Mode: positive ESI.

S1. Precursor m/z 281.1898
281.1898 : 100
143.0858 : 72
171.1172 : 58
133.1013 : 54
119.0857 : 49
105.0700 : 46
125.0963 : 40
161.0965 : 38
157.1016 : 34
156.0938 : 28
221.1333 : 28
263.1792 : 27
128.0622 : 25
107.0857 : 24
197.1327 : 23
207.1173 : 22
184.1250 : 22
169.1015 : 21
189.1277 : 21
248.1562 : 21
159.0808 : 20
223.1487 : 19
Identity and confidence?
The ion is C20H25O+. Retention 612 s.
Assigned peaks: 105.0700 C8H9+ loss of C12H16O | 107.0857 C8H11+ loss of C12H14O | 119.0857 C9H11+ loss of C11H14O | 125.0963 C8H13O+ loss of C12H12 | 128.0622 C10H8+• | 133.1013 C10H13+ loss of C10H12O | 143.0858 C11H11+ loss of C9H14O | 156.0938 C12H12+• | 157.1016 C12H13+ loss of C8H12O | 159.0808 C11H11O+ loss of C9H14 | 161.0965 C11H13O+ loss of C9H12 | 169.1015 C13H13+ loss of C7H12O | 171.1172 C13H15+ loss of C7H10O | 184.1250 C14H16+• | 189.1277 C13H17O+ loss of C7H8 | 197.1327 C15H17+ loss of C5H8O | 207.1173 C16H15+ loss of C4H10O | 221.1333 C17H17+ loss of C3H8O | 223.1487 C17H19+ loss of C3H6O | 248.1562 C19H20+• | 263.1792 C20H23+ loss of H2O | 281.1898 precursor

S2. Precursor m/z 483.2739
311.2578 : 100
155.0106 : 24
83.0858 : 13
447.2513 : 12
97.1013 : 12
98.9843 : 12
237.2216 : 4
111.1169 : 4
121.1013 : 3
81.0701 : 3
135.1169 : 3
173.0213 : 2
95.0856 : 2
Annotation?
C22H44O9P+; most likely C22H43O9P as [M+H]+. No structure assigned. Retention 632 s.
Assigned peaks: 83.0858 C6H11+ | 97.1013 C7H13+ | 98.9843 H4O4P+ | 155.0106 C3H8O5P+ | 237.2216 C16H29O+ | 311.2578 C19H35O3+ loss of C3H9O6P | 447.2513 C22H40O7P+ loss of 2 H2O

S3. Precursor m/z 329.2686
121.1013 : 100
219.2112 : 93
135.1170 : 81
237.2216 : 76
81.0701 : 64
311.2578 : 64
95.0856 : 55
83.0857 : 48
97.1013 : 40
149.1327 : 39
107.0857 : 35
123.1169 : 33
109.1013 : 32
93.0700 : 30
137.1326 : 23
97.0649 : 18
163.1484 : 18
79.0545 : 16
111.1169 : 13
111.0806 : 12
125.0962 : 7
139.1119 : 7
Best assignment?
C19H37O4+; most likely C19H36O4 as [M+H]+. No structure assigned. Likely class: Glycerolipids. Retention 613 s.
Assigned peaks: 79.0545 C6H7+ | 81.0701 C6H9+ | 83.0857 C6H11+ | 93.0700 C7H9+ | 95.0856 C7H11+ | 97.0649 C6H9O+ | 97.1013 C7H13+ | 107.0857 C8H11+ | 109.1013 C8H13+ | 111.0806 C7H11O+ | 111.1169 C8H15+ | 121.1013 C9H13+ | 123.1169 C9H15+ | 125.0962 C8H13O+ | 135.1170 C10H15+ loss of C9H22O4 | 137.1326 C10H17+ loss of C9H20O4 | 139.1119 C9H15O+ loss of C10H22O3 | 149.1327 C11H17+ loss of C8H20O4 | 163.1484 C12H19+ loss of C7H18O4 | 219.2112 C16H27+ loss of C3H10O4 | 237.2216 C16H29O+ loss of C3H8O3 | 311.2578 C19H35O3+ loss of H2O

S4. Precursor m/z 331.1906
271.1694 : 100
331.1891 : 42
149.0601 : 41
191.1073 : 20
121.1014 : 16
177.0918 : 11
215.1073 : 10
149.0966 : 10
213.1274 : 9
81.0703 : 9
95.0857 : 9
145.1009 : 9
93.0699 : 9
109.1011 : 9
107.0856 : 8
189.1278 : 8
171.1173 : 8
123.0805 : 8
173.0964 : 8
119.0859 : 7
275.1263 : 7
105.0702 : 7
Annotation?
The ion is C20H27O4+. Retention 629 s.
Assigned peaks: 81.0703 C6H9+ | 93.0699 C7H9+ | 95.0857 C7H11+ | 105.0702 C8H9+ | 107.0856 C8H11+ | 109.1011 C8H13+ | 119.0859 C9H11+ | 121.1014 C9H13+ | 123.0805 C8H11O+ | 145.1009 C11H13+ loss of C9H14O4 | 149.0601 C9H9O2+ loss of C11H18O2 | 149.0966 C10H13O+ loss of C10H14O3 | 171.1173 C13H15+ loss of C7H12O4 | 173.0964 C12H13O+ loss of C8H14O3 | 177.0918 C11H13O2+ loss of C9H14O2 | 189.1278 C13H17O+ loss of C7H10O3 | 191.1073 C12H15O2+ loss of C8H12O2 | 213.1274 C15H17O+ loss of C5H10O3 | 215.1073 C14H15O2+ loss of C6H12O2 | 271.1694 C18H23O2+ loss of C2H4O2 | 331.1891 precursor

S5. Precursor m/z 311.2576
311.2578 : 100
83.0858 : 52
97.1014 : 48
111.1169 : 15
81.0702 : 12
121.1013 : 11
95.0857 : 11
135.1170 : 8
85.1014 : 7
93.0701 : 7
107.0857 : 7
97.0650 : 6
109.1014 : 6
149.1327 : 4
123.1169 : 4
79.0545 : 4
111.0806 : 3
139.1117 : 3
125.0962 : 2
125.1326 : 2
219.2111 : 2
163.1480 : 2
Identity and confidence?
The ion is C19H35O3+. Likely class: Glycerolipids. Retention 619 s.
Assigned peaks: 79.0545 C6H7+ | 81.0702 C6H9+ | 83.0858 C6H11+ | 85.1014 C6H13+ | 93.0701 C7H9+ | 95.0857 C7H11+ | 97.0650 C6H9O+ | 97.1014 C7H13+ | 107.0857 C8H11+ | 109.1014 C8H13+ | 111.0806 C7H11O+ | 111.1169 C8H15+ | 121.1013 C9H13+ loss of C10H22O3 | 123.1169 C9H15+ loss of C10H20O3 | 125.0962 C8H13O+ loss of C11H22O2 | 125.1326 C9H17+ loss of C10H18O3 | 135.1170 C10H15+ loss of C9H20O3 | 139.1117 C9H15O+ loss of C10H20O2 | 149.1327 C11H17+ loss of C8H18O3 | 163.1480 C12H19+ loss of C7H16O3 | 219.2111 C16H27+ loss of C3H8O3 | 311.2578 precursor

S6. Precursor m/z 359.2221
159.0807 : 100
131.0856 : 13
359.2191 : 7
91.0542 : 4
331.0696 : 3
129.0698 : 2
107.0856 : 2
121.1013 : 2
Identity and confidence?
The ion is C22H31O4+. Retention 640 s.
Assigned peaks: 131.0856 C10H11+ | 159.0807 C11H11O+ | 359.2191 precursor

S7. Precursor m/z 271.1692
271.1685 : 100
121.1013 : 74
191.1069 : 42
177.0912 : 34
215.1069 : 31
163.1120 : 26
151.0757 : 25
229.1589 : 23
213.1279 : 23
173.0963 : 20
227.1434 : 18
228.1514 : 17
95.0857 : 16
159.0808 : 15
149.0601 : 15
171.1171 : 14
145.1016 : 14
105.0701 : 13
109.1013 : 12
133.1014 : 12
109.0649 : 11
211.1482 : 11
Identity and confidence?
The ion is C18H23O2+. Retention 617 s.
Assigned peaks: 95.0857 C7H11+ loss of C11H12O2 | 105.0701 C8H9+ loss of C10H14O2 | 109.0649 C7H9O+ loss of C11H14O | 109.1013 C8H13+ loss of C10H10O2 | 121.1013 C9H13+ loss of C9H10O2 | 133.1014 C10H13+ loss of C8H10O2 | 145.1016 C11H13+ loss of C7H10O2 | 149.0601 C9H9O2+ loss of C9H14 | 151.0757 C9H11O2+ loss of C9H12 | 159.0808 C11H11O+ loss of C7H12O | 163.1120 C11H15O+ loss of C7H8O | 171.1171 C13H15+ loss of C5H8O2 | 173.0963 C12H13O+ loss of C6H10O | 177.0912 C11H13O2+ loss of C7H10 | 191.1069 C12H15O2+ loss of C6H8 | 211.1482 C16H19+ loss of C2H4O2 | 213.1279 C15H17O+ loss of C3H6O | 215.1069 C14H15O2+ loss of C4H8 | 227.1434 C16H19O+ loss of C2H4O | 228.1514 C16H20O+• | 229.1589 C16H21O+ loss of C2H2O | 271.1685 precursor

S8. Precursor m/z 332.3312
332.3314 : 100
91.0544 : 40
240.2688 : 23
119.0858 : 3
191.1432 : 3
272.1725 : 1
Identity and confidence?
[M]+ of C23H42N: Benzyl-dimethyl-tetradecylammonium, CCCCCCCCCCCCCC[N+](C)(C)Cc1ccccc1, or an isomer much like it. Likely class: Benzene and substituted derivatives. Retention 639 s.
Chance of each structure for C23H42N [M]+: 98% Benzyl-dimethyl-tetradecylammonium, CCCCCCCCCCCCCC[N+](C)(C)Cc1ccccc1 | 2% not listed
Assigned peaks: 91.0544 C7H7+ | 119.0858 C9H11+ | 240.2688 C16H34N+ loss of C7H8 | 332.3314 precursor

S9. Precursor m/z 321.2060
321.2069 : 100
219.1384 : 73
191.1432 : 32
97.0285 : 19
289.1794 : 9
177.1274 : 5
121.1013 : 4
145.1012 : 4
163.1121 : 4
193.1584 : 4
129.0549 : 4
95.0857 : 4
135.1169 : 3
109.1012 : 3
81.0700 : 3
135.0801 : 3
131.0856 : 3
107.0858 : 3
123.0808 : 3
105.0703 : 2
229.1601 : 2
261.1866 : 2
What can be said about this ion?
C19H29O4+; most likely C19H28O4 as [M+H]+. No structure assigned. Retention 610 s.
Assigned peaks: 95.0857 C7H11+ | 97.0285 C5H5O2+ | 109.1012 C8H13+ | 121.1013 C9H13+ | 129.0549 C6H9O3+ loss of C13H20O | 135.1169 C10H15+ loss of C9H14O4 | 145.1012 C11H13+ loss of C8H16O4 | 163.1121 C11H15O+ loss of C8H14O3 | 177.1274 C12H17O+ loss of C7H12O3 | 191.1432 C13H19O+ loss of C6H10O3 | 193.1584 C13H21O+ loss of C6H8O3 | 219.1384 C14H19O2+ loss of C5H10O2 | 289.1794 C18H25O3+ loss of CH4O | 321.2069 precursor

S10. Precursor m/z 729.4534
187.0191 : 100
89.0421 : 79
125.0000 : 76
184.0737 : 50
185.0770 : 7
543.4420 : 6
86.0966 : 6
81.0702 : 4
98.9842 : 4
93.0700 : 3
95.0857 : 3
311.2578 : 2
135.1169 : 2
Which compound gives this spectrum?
Unknown. Retention 630 s.

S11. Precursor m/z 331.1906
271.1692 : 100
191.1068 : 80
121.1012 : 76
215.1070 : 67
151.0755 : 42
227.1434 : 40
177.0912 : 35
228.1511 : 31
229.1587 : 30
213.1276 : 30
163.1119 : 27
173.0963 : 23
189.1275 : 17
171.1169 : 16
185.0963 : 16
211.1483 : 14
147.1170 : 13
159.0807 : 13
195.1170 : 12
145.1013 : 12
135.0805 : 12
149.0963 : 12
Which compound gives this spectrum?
The ion is C20H27O4+. Retention 617 s.
Assigned peaks: 121.1012 C9H13+ | 135.0805 C9H11O+ loss of C11H16O3 | 145.1013 C11H13+ loss of C9H14O4 | 147.1170 C11H15+ loss of C9H12O4 | 149.0963 C10H13O+ loss of C10H14O3 | 151.0755 C9H11O2+ loss of C11H16O2 | 159.0807 C11H11O+ loss of C9H16O3 | 163.1119 C11H15O+ loss of C9H12O3 | 171.1169 C13H15+ loss of C7H12O4 | 173.0963 C12H13O+ loss of C8H14O3 | 177.0912 C11H13O2+ loss of C9H14O2 | 185.0963 C13H13O+ loss of C7H14O3 | 189.1275 C13H17O+ loss of C7H10O3 | 191.1068 C12H15O2+ loss of C8H12O2 | 195.1170 C15H15+ loss of C5H12O4 | 211.1483 C16H19+ loss of C4H8O4 | 213.1276 C15H17O+ loss of C5H10O3 | 215.1070 C14H15O2+ loss of C6H12O2 | 227.1434 C16H19O+ loss of C4H8O3 | 228.1511 C16H20O+• | 229.1587 C16H21O+ loss of C4H6O3 | 271.1692 C18H23O2+ loss of C2H4O2

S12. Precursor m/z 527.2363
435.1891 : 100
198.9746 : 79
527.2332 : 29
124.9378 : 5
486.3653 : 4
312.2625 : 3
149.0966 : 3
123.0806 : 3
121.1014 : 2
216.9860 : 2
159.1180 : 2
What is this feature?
Unassigned. Retention 633 s.

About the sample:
Species: Pseudo-nitzschia galaxiae
Instrument: Q-Exactive
Study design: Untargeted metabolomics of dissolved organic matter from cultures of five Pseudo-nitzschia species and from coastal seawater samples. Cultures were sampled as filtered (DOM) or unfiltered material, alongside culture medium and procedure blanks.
This injection: material: culture dissolved organic matter; extract: unfiltered
Dataset: Pseudonitzschia Metabolomes
Tags: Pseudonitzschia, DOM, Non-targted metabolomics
